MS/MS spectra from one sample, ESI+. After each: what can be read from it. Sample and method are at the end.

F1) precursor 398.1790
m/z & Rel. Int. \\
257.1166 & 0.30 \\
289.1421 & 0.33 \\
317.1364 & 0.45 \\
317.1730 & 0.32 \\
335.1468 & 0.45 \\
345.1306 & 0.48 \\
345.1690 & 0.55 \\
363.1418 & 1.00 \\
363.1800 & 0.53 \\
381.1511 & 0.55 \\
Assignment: Ion C19H28NO8+, likely [M+NH4]+ of C19H24O8; structure open. Estimated probability 0.96. Elutes at 5.4 min.
Annotated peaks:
  257.1166 = C16H17O3+
  289.1421 = C17H21O4+
  317.1364 = C18H21O5+
  335.1468 = C18H23O6+
  345.1306 = C19H21O6+
  363.1418 = C19H23O7+
  381.1511 = C19H25O8+

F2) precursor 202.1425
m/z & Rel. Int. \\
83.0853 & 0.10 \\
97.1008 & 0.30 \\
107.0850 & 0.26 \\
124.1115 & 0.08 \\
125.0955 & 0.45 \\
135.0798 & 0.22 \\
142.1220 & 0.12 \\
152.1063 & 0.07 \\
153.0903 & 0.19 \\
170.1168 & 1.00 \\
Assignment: The ion is C10H20NO3+. Class: Fatty Acyls. Estimated probability 1.00. Elutes at 5.6 min.
Annotated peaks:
  83.0853 = C6H11+
  97.1008 = C7H13+
  107.0850 = C8H11+
  124.1115 = C8H14N+
  125.0955 = C8H13O+
  135.0798 = C9H11O+
  142.1220 = C8H16NO+
  152.1063 = C9H14NO+
  153.0903 = C9H13O2+
  170.1168 = C9H16NO2+

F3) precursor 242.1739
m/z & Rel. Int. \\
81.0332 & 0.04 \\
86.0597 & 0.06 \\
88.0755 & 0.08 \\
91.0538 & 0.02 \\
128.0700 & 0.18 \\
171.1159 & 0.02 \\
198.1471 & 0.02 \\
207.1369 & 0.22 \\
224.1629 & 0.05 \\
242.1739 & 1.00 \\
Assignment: The ion is C13H24NO3+. Estimated probability 0.98. Elutes at 5.6 min.
Annotated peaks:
  81.0332 = C5H5O+
  91.0538 = C7H7+
  171.1159 = C13H15+
  198.1471 = C11H20NO2+
  207.1369 = C13H19O2+
  224.1629 = C13H22NO2+
  242.1739 = precursor

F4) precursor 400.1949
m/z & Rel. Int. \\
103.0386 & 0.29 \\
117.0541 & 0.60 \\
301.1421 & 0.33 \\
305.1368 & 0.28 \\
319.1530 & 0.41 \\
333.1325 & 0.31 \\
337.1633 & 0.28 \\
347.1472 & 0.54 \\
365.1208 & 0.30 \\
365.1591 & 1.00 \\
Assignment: Ion C19H30NO8+, likely [M+NH4]+ of C19H26O8; structure open. Estimated probability 0.94. Elutes at 5.6 min.
Annotated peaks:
  103.0386 = C4H7O3+
  117.0541 = C5H9O3+
  301.1421 = C18H21O4+
  305.1368 = C17H21O5+
  319.1530 = C18H23O5+
  333.1325 = C18H21O6+
  337.1633 = C18H25O6+
  347.1472 = C19H23O6+
  365.1591 = C19H25O7+

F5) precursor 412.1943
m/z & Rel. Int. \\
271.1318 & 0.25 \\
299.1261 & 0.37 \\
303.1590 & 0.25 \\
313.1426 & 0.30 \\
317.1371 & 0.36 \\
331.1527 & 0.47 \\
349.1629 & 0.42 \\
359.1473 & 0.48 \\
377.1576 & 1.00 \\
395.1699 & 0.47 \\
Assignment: Ion C20H30NO8+, likely [M+NH4]+ of C20H26O8; structure open. Estimated probability 0.95. Elutes at 5.7 min.
Annotated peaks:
  271.1318 = C17H19O3+
  299.1261 = C18H19O4+
  303.1590 = C18H23O4+
  313.1426 = C19H21O4+
  317.1371 = C18H21O5+
  331.1527 = C19H23O5+
  349.1629 = C19H25O6+
  359.1473 = C20H23O6+
  377.1576 = C20H25O7+
  395.1699 = C20H27O8+

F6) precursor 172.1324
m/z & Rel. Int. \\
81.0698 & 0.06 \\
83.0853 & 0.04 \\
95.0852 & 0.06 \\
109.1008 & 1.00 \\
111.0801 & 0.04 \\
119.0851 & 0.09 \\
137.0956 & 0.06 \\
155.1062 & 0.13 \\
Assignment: Ion C9H18NO2+, likely [M+NH4]+ of C9H14O2; structure open. Estimated probability 0.83. Elutes at 5.8 min.
Annotated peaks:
  81.0698 = C6H9+
  83.0853 = C6H11+
  95.0852 = C7H11+
  109.1008 = C8H13+
  111.0801 = C7H11O+
  119.0851 = C9H11+
  137.0956 = C9H13O+
  155.1062 = C9H15O2+

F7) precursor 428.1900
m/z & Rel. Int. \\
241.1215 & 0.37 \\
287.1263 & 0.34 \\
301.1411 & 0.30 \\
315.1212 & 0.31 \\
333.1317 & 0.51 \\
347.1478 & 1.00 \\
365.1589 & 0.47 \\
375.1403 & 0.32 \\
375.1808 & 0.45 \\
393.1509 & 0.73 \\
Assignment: Ion C20H30NO9+, likely [M+NH4]+ of C20H26O9; structure open. Estimated probability 0.94. Elutes at 5.8 min.
Annotated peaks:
  287.1263 = C17H19O4+
  301.1411 = C18H21O4+
  315.1212 = C18H19O5+
  333.1317 = C18H21O6+
  347.1478 = C19H23O6+
  365.1589 = C19H25O7+

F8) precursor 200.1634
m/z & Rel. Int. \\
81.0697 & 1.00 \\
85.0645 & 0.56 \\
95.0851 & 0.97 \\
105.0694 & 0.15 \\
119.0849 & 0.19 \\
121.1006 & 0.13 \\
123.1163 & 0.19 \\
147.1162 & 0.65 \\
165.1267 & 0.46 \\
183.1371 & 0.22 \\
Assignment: The ion is C11H22NO2+. Estimated probability 0.96. Elutes at 6.3 min.
Annotated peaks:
  81.0697 = C6H9+
  85.0645 = C5H9O+
  95.0851 = C7H11+
  105.0694 = C8H9+
  119.0849 = C9H11+
  121.1006 = C9H13+
  123.1163 = C9H15+
  147.1162 = C11H15+
  165.1267 = C11H17O+
  183.1371 = C11H19O2+

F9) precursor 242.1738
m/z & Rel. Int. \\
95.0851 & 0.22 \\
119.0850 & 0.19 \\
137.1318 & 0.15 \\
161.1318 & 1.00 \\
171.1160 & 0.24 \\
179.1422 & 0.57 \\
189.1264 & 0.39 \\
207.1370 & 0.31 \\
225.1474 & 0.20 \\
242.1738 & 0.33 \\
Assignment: The ion is C13H24NO3+. Estimated probability 0.99. Elutes at 6.4 min.
Annotated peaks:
  95.0851 = C7H11+
  119.0850 = C9H11+
  137.1318 = C10H17+
  161.1318 = C12H17+
  171.1160 = C13H15+
  179.1422 = C12H19O+
  189.1264 = C13H17O+
  207.1370 = C13H19O2+
  225.1474 = C13H21O3+
  242.1738 = precursor

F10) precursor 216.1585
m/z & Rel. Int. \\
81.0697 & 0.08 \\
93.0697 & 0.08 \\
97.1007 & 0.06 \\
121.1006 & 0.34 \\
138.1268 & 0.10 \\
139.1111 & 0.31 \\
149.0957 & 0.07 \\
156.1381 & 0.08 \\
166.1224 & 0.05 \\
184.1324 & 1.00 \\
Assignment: Ion C11H22NO3+, likely [M+H]+ of C11H21NO3; structure open. Class: Fatty Acyls. Estimated probability 1.00. Elutes at 6.5 min.
Annotated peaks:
  81.0697 = C6H9+
  93.0697 = C7H9+
  97.1007 = C7H13+
  121.1006 = C9H13+
  138.1268 = C9H16N+
  139.1111 = C9H15O+
  149.0957 = C10H13O+
  156.1381 = C9H18NO+
  166.1224 = C10H16NO+
  184.1324 = C10H18NO2+

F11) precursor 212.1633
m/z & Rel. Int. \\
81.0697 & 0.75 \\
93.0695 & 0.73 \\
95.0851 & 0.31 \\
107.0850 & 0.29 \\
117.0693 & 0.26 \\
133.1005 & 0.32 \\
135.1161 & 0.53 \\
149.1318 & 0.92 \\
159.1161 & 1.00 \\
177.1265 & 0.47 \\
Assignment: The ion is C12H22NO2+. Estimated probability 1.00. Elutes at 6.6 min.
Annotated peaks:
  81.0697 = C6H9+
  93.0695 = C7H9+
  95.0851 = C7H11+
  107.0850 = C8H11+
  117.0693 = C9H9+
  133.1005 = C10H13+
  135.1161 = C10H15+
  149.1318 = C11H17+
  159.1161 = C12H15+
  177.1265 = C12H17O+

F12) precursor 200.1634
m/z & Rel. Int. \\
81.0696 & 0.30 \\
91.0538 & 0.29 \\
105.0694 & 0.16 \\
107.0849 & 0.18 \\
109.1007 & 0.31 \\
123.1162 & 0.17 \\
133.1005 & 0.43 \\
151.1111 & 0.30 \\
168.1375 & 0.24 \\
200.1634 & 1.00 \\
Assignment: The ion is C11H22NO2+. Estimated probability 1.00. Elutes at 6.7 min.
Annotated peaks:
  81.0696 = C6H9+
  91.0538 = C7H7+
  105.0694 = C8H9+
  107.0849 = C8H11+
  109.1007 = C8H13+
  123.1162 = C9H15+
  133.1005 = C10H13+
  151.1111 = C10H15O+
  168.1375 = C10H18NO+
  200.1634 = precursor

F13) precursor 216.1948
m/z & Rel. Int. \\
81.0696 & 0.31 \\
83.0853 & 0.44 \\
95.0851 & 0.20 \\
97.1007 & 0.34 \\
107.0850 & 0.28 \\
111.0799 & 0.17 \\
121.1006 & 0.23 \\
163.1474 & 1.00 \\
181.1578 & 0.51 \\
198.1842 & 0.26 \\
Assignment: The ion is C12H26NO2+. Estimated probability 1.00. Elutes at 6.8 min.
Annotated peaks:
  81.0696 = C6H9+
  83.0853 = C6H11+
  95.0851 = C7H11+
  97.1007 = C7H13+
  107.0850 = C8H11+
  111.0799 = C7H11O+
  121.1006 = C9H13+
  163.1474 = C12H19+
  181.1578 = C12H21O+
  198.1842 = C12H24NO+

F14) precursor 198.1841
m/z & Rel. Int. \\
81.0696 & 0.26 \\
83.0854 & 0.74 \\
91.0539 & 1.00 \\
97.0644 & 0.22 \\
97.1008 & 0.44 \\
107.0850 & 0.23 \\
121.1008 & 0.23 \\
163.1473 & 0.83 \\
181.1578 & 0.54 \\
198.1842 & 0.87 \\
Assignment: The ion is C12H24NO+. Estimated probability 1.00. Elutes at 6.8 min.
Annotated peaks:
  81.0696 = C6H9+
  83.0854 = C6H11+
  91.0539 = C7H7+
  97.0644 = C6H9O+
  97.1008 = C7H13+
  107.0850 = C8H11+
  121.1008 = C9H13+
  163.1473 = C12H19+
  181.1578 = C12H21O+
  198.1842 = precursor

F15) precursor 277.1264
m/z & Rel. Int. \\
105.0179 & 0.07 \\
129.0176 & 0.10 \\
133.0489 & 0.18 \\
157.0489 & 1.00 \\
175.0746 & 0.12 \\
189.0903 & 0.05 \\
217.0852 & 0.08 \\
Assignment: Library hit: Triethyl citrate; C12H20O7; [M+H]+; CCOC(=O)CC(O)(CC(=O)OCC)C(=O)OCC. Regioisomers cannot be ruled out by MS2. Elutes at 6.8 min.
Annotated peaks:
  105.0179 = C3H5O4+
  129.0176 = C5H5O4+
  133.0489 = C5H9O4+
  157.0489 = C7H9O4+

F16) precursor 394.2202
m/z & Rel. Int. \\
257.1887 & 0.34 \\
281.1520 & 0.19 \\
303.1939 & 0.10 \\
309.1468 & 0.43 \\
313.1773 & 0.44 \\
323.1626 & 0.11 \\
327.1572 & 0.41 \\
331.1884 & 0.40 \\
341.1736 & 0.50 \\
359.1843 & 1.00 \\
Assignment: Ion C21H32NO6+, likely [M+NH4]+ of C21H28O6; structure open. Estimated probability 0.99. Elutes at 7.2 min.
Annotated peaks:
  257.1887 = C18H25O+
  281.1520 = C19H21O2+
  303.1939 = C19H27O3+
  309.1468 = C20H21O3+
  313.1773 = C20H25O3+
  323.1626 = C21H23O3+
  327.1572 = C20H23O4+
  331.1884 = C20H27O4+
  341.1736 = C21H25O4+
  359.1843 = C21H27O5+

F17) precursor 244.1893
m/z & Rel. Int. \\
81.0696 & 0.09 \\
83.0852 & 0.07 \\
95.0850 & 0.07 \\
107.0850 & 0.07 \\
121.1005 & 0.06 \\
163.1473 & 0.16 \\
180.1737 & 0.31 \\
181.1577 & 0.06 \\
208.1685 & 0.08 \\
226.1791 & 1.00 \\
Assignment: Ion C13H26NO3+, likely [M+H]+ of C13H25NO3; structure open. Estimated probability 0.99. Elutes at 7.3 min.
Structure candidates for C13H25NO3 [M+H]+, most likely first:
  13-amino-13-oxotridecanoic acid, NC(=O)CCCCCCCCCCCC(=O)O (in silico): 21%
  not listed: 79%
Annotated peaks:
  81.0696 = C6H9+
  83.0852 = C6H11+
  95.0850 = C7H11+
  107.0850 = C8H11+
  121.1005 = C9H13+
  163.1473 = C12H19+
  180.1737 = C12H22N+
  181.1577 = C12H21O+
  208.1685 = C13H22NO+
  226.1791 = C13H24NO2+

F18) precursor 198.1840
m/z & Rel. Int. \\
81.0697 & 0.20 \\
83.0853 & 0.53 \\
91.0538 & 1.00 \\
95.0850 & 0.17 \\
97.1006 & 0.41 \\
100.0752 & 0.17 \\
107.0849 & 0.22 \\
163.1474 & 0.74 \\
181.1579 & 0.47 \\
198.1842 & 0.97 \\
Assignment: The ion is C12H24NO+. Estimated probability 1.00. Elutes at 7.4 min.
Annotated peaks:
  81.0697 = C6H9+
  83.0853 = C6H11+
  91.0538 = C7H7+
  95.0850 = C7H11+
  97.1006 = C7H13+
  100.0752 = C5H10NO+
  107.0849 = C8H11+
  163.1474 = C12H19+
  181.1579 = C12H21O+
  198.1842 = precursor

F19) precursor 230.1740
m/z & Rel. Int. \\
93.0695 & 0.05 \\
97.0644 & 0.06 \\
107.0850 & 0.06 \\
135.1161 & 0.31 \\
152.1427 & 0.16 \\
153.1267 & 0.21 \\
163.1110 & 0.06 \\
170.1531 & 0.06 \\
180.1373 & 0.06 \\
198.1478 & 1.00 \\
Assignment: The ion is C12H24NO3+. Class: Fatty Acyls. Estimated probability 1.00. Elutes at 7.4 min.
Annotated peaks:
  93.0695 = C7H9+
  97.0644 = C6H9O+
  107.0850 = C8H11+
  135.1161 = C10H15+
  152.1427 = C10H18N+
  153.1267 = C10H17O+
  163.1110 = C11H15O+
  170.1531 = C10H20NO+
  180.1373 = C11H18NO+
  198.1478 = C11H20NO2+

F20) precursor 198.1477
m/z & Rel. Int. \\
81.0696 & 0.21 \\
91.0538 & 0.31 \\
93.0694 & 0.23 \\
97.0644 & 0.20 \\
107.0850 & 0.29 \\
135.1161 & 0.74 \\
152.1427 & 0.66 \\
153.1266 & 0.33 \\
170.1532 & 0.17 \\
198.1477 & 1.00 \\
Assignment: The ion is C11H20NO2+. Estimated probability 1.00. Elutes at 7.4 min.
Annotated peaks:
  81.0696 = C6H9+
  91.0538 = C7H7+
  93.0694 = C7H9+
  97.0644 = C6H9O+
  107.0850 = C8H11+
  135.1161 = C10H15+
  152.1427 = C10H18N+
  153.1266 = C10H17O+
  170.1532 = C10H20NO+
  198.1477 = precursor

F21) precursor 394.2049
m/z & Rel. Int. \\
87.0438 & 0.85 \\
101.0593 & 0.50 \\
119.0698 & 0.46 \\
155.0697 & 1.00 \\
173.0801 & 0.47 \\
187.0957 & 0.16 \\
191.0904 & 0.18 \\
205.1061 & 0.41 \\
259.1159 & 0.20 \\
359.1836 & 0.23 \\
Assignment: Ion C17H32NO9+, likely [M+NH4]+ of C17H28O9; structure open. Class: Carboxylic acids and derivatives. Estimated probability 0.99. Elutes at 7.5 min.
Annotated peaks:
  87.0438 = C4H7O2+
  101.0593 = C5H9O2+
  119.0698 = C5H11O3+
  155.0697 = C8H11O3+
  173.0801 = C8H13O4+
  187.0957 = C9H15O4+
  191.0904 = C8H15O5+
  205.1061 = C9H17O5+
  259.1159 = C12H19O6+

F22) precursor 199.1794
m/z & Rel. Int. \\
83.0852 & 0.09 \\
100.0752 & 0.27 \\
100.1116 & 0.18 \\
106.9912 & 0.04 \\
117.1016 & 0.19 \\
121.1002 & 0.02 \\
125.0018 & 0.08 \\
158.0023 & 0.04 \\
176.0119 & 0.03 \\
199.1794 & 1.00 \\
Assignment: Ion C11H23N2O+, likely [M+H]+ of C11H22N2O; structure open. Estimated probability 0.92. Elutes at 7.5 min.
Annotated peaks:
  83.0852 = C6H11+
  100.0752 = C5H10NO+
  100.1116 = C6H14N+
  117.1016 = C5H13N2O+
  121.1002 = C9H13+
  199.1794 = precursor

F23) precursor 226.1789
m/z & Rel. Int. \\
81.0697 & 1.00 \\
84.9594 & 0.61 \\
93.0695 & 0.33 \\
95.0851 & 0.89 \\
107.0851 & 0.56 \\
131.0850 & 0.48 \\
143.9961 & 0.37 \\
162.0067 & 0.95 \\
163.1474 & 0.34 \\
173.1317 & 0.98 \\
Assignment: The ion is C13H24NO2+. Estimated probability 0.94. Elutes at 7.7 min.
Annotated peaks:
  81.0697 = C6H9+
  93.0695 = C7H9+
  95.0851 = C7H11+
  107.0851 = C8H11+
  131.0850 = C10H11+
  163.1474 = C12H19+
  173.1317 = C13H17+

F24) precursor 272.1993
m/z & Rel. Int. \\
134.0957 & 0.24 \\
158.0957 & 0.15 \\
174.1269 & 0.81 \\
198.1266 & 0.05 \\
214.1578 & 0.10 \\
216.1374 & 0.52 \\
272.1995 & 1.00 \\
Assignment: Ion C18H26NO+, likely [M+H]+ of C18H25NO; structure open. Estimated probability 0.92. Elutes at 7.8 min.
Annotated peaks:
  134.0957 = C9H12N+
  158.0957 = C11H12N+
  174.1269 = C12H16N+
  198.1266 = C14H16N+
  214.1578 = C15H20N+
  216.1374 = C14H18NO+
  272.1995 = precursor

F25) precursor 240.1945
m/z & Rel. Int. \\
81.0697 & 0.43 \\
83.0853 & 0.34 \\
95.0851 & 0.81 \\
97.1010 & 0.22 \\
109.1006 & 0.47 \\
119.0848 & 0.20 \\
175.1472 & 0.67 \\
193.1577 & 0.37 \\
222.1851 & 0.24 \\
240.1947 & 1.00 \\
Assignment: The ion is C14H26NO2+. Estimated probability 1.00. Elutes at 7.8 min.
Annotated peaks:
  81.0697 = C6H9+
  83.0853 = C6H11+
  95.0851 = C7H11+
  97.1010 = C7H13+
  109.1006 = C8H13+
  119.0848 = C9H11+
  175.1472 = C13H19+
  193.1577 = C13H21O+
  222.1851 = C14H24NO+
  240.1947 = precursor

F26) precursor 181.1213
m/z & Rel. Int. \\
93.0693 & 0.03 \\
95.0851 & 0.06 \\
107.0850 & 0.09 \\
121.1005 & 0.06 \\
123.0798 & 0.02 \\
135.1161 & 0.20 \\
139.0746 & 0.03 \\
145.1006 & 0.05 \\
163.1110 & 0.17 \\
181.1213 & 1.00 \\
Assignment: Neutral formula C11H16O2 ([M+H]+); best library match Dihydroactinidiolide, SMILES CC1(C)CCCC2(C)OC(=O)C=C12. Elutes at 7.8 min.
Annotated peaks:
  93.0693 = C7H9+
  95.0851 = C7H11+
  107.0850 = C8H11+
  121.1005 = C9H13+
  123.0798 = C8H11O+
  135.1161 = C10H15+
  139.0746 = C8H11O2+
  145.1006 = C11H13+
  163.1110 = C11H15O+
  181.1213 = precursor

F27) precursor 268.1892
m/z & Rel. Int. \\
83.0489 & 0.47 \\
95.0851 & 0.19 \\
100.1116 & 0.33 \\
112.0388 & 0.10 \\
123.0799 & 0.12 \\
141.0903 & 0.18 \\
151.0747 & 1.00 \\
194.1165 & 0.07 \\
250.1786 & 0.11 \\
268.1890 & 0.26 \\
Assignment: The ion is C15H26NO3+. Estimated probability 0.99. Elutes at 7.9 min.
Annotated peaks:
  83.0489 = C5H7O+
  95.0851 = C7H11+
  100.1116 = C6H14N+
  112.0388 = C5H6NO2+
  123.0799 = C8H11O+
  141.0903 = C8H13O2+
  151.0747 = C9H11O2+
  194.1165 = C11H16NO2+
  250.1786 = C15H24NO2+
  268.1890 = precursor

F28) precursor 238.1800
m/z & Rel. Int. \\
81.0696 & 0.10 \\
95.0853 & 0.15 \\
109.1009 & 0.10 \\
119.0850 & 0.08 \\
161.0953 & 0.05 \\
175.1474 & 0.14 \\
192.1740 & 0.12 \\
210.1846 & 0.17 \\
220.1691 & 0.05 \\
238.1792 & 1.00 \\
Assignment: The ion is C14H24NO2+. Estimated probability 0.96. Elutes at 7.9 min.
Annotated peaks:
  81.0696 = C6H9+
  95.0853 = C7H11+
  109.1009 = C8H13+
  119.0850 = C9H11+
  161.0953 = C11H13O+
  175.1474 = C13H19+
  192.1740 = C13H22N+
  210.1846 = C13H24NO+
  220.1691 = C14H22NO+
  238.1792 = precursor

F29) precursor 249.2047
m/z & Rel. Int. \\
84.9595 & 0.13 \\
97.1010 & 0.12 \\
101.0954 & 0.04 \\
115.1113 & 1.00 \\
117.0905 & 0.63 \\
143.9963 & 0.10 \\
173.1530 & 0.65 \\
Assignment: Ion C13H29O4+, likely [M+H]+ of C13H28O4; structure open. Estimated probability 0.99. Elutes at 8.0 min.
Structure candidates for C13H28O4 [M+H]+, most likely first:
  Tri(propylene glycol) butyl ether, CCCCOCC(C)OCC(C)OCC(C)O: 30%
  2-[2-(2-butoxypropoxy)propoxy]propan-1-ol, CCCCOC(C)COC(C)COC(C)CO: 8%
  1-[1-(2-butoxypropoxy)propan-2-yloxy]propan-2-ol, CCCCOC(C)COCC(C)OCC(C)O: 4%
  not listed: 58%
Annotated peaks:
  97.1010 = C7H13+
  101.0954 = C6H13O+
  115.1113 = C7H15O+
  117.0905 = C6H13O2+
  173.1530 = C10H21O2+

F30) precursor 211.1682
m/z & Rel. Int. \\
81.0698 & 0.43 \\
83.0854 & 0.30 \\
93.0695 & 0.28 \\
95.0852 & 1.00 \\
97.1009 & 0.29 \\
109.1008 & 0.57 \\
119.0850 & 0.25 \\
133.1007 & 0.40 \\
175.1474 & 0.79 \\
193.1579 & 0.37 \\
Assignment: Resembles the [M+H-H2O]+ spectrum of 3-hydroxylauric acid (CCCCCCCCCC(O)CC(=O)O, m/z 199.1693); the precursor differs by +C. 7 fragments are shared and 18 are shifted. Ion formula C13H23O2+. The scaffold is a hypothesis. Elutes at 8.1 min.
Annotated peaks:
  81.0698 = C6H9+
  83.0854 = C6H11+
  93.0695 = C7H9+
  95.0852 = C7H11+
  97.1009 = C7H13+
  109.1008 = C8H13+
  133.1007 = C10H13+
  175.1474 = C13H19+
  193.1579 = C13H21O+

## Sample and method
Source given for the study: environmental samples
MS platform: Q Exactive
Preparation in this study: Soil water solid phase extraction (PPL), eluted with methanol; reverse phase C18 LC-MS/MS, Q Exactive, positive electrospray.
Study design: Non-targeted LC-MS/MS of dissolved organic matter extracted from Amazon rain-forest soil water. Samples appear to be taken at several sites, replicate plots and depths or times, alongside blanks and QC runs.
Setting: Amazon rain-forest soil
Extract: solid phase extraction (PPL), methanol
Method: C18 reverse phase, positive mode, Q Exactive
Material: soil dissolved organic matter
Dataset: Soil DOM
